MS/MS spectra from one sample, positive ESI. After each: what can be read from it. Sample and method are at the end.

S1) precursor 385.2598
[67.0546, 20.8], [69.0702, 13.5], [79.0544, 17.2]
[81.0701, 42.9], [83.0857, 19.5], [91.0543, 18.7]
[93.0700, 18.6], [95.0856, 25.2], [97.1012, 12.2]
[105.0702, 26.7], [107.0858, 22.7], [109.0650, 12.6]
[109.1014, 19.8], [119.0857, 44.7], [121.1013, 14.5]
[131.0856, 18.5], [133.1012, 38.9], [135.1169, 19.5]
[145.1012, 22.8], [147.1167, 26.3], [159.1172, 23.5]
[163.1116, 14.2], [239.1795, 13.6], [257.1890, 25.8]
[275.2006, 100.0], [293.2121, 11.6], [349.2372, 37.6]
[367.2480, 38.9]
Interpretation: Composition C21H37O6+; not identified further. RT 7.3 min.

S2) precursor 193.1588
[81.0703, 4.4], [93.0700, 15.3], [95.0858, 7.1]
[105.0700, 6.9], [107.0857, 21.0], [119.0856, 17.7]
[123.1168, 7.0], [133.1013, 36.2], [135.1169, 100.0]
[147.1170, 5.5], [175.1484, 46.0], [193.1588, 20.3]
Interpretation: Likely formula C13H20O ([M+H]+, ion C13H21O+). RT 7.4 min.
Candidates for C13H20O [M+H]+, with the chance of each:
- 0.10 Ionone, CC(=O)C=CC1C(C)=CCCC1(C)C
- 0.05 1-(3-methyl-6-prop-1-en-2-ylcyclohex-2-en-1-yl)propan-2-one, C=C(C)C1CCC(C)=CC1CC(C)=O
- 0.04 pseudoionone, CC(=O)C=CC=C(C)CCC=C(C)C
- 0.81 other

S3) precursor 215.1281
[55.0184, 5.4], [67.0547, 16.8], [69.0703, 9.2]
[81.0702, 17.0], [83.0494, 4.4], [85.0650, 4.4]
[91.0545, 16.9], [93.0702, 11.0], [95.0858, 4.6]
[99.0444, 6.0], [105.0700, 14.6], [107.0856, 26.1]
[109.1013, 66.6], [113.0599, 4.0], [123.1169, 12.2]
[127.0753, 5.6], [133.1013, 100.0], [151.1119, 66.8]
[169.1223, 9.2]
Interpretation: Likely formula C11H18O4 ([M+H]+, ion C11H19O4+). RT 7.4 min.

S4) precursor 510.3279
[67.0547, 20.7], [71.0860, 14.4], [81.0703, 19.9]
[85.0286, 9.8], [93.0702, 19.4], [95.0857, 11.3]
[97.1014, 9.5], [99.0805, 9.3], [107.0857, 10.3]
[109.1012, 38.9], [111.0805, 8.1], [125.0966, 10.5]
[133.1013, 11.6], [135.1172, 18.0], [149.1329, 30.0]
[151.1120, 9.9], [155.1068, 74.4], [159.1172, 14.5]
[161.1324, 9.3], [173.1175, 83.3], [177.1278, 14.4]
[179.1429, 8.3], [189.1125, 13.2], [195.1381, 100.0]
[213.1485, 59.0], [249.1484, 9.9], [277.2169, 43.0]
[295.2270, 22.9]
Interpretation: Likely formula C24H44O10 ([M+NH4]+, ion C24H48NO10+). RT 7.4 min.

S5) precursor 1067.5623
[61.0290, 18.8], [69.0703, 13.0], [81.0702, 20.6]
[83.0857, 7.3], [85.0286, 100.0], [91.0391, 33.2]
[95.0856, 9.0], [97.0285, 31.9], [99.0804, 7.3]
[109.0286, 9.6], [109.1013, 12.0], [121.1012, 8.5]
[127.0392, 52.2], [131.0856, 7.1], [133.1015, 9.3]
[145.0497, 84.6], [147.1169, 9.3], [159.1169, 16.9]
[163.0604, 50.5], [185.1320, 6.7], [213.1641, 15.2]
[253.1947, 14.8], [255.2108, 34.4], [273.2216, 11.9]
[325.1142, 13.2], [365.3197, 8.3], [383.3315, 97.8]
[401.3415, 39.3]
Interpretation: Level 3: related to the [M+H]+ ion of Mogroside IV-A, CC(CCC(OC1OC(COC2OC(CO)C(O)C(O)C2O)C(O)C(O)C1O)C(C)(C)O)C1CCC2(C)C3CC=C4C(CCC(OC5OC(COC6OC(CO)C(O)C(O)C6O)C(O)C(O)C5O)C4(C)C)C3(C)C(O)CC12C, with -C3H6O (-58.0419 Da). Ion C51H87O23+, neutral C51H86O23. Treat the relationship as a lead only. RT 7.5 min.

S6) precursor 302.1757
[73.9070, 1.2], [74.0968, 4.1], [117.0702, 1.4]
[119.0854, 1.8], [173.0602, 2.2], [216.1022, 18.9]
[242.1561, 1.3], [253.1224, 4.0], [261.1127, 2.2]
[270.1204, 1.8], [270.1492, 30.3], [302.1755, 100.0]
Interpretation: Tentative: Spirotetramat BYI08330-enol (C18H23NO3, [M+H]+), COC1CCC2(CC1)NC(=O)C(c1cc(C)ccc1C)=C2O, or a close isomer. RT 7.5 min.

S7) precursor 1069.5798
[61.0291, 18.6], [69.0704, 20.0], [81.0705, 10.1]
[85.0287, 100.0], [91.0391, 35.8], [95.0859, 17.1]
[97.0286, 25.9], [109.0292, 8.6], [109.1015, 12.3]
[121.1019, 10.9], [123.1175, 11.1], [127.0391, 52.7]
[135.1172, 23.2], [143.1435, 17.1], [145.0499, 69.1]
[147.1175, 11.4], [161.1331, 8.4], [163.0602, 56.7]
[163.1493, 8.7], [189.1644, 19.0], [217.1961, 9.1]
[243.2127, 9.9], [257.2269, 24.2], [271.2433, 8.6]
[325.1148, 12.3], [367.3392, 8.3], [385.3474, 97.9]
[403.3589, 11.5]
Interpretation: Level 3: related to the [M+H]+ ion of Mogroside IV, CC(CCC(OC1OC(CO)C(O)C(O)C1OC1OC(CO)C(O)C(O)C1O)C(C)(C)O)C1CCC2(C)C3CC=C4C(CCC(OC5OC(COC6OC(CO)C(O)C(O)C6O)C(O)C(O)C5O)C4(C)C)C3(C)C(O)CC12C, with -C3H4O (-56.0262 Da). Ion C51H89O23+, neutral C51H88O23. The formula is firmer than the structure. RT 7.6 min.

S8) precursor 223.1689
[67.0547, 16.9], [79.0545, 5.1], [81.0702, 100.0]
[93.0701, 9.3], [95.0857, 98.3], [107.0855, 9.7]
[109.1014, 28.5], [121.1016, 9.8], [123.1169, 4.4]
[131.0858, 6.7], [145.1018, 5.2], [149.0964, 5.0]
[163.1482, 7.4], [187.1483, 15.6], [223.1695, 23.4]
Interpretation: Composition C14H23O2+; not identified further. RT 7.7 min.

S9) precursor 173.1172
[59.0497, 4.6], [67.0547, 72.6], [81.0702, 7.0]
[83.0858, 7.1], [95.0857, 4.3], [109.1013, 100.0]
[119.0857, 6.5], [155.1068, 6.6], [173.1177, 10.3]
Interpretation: Composition C9H17O3+; not identified further. RT 7.7 min.

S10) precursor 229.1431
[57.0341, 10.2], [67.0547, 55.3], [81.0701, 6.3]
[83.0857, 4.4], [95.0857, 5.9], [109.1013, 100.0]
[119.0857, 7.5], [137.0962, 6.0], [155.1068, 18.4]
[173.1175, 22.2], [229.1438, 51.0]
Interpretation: Likely formula C12H20O4 ([M+H]+, ion C12H21O4+). RT 7.7 min.

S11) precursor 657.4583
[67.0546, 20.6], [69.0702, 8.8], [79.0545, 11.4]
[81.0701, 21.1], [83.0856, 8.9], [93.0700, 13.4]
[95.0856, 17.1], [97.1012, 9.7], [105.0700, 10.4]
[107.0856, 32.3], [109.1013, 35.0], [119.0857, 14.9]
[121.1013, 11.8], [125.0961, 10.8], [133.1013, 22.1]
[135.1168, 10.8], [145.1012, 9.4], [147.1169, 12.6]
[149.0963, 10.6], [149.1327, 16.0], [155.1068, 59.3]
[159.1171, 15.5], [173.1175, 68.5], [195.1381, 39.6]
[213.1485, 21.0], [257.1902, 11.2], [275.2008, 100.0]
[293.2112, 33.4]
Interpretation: Composition C36H65O10+; not identified further. RT 7.7 min.

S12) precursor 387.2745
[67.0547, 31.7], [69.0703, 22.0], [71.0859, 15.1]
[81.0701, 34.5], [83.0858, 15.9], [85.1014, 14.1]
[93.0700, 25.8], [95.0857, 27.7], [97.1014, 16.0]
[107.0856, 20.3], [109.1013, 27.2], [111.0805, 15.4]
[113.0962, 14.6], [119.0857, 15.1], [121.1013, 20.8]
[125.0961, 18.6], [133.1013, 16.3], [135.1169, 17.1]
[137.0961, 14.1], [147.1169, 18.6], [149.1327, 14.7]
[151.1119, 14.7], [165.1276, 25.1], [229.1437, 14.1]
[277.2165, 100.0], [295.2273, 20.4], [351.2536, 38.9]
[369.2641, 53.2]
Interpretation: Likely formula C21H38O6 ([M+H]+, ion C21H39O6+). RT 7.7 min.

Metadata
MS platform: Q Exactive
Study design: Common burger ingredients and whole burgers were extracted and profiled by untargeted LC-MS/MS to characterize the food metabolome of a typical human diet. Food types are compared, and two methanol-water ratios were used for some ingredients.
Extract: methanol-water 1:1
Material: Tomato
Method: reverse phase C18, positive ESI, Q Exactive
Data set: Burger ingredients common human diet
Repository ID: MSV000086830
